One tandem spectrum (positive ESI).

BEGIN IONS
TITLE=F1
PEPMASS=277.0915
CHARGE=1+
55.0186 3
57.0343 8 C3H5O+
69.0342 100 C4H5O+
71.0498 2
73.0291 6 C3H5O2+
81.0340 19 C5H5O+ (loss of C6H12O7)
85.0289 15 C4H5O2+ (loss of C7H12O6)
87.0444 3
97.0288 17 C5H5O2+ (loss of C6H12O6)
99.0444 18 C5H7O2+ (loss of C6H10O6)
115.0391 11 C5H7O3+ (loss of C6H10O5)
117.0547 5 C5H9O3+ (loss of C6H8O5)
127.0388 3
133.0494 10 C5H9O4+ (loss of C6H8O4)
145.0495 3
147.0438 4 C9H7O2+ (loss of C2H10O6)
161.0444 6 C6H9O5+ (loss of C5H8O3)
164.0703 2
186.0910 2
259.0815 2
277.0914 30 C11H17O8+ (precursor)
END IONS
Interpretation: The ion is C11H17O8+. (p = 0.99). Collision energy 27.5.

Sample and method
Source given for the study: Aconitum carmichaelii
Instrument: Q Exactive
Title: Reference metabolome of Aconitum carmichaelii, several tissues, redundant spectra removed
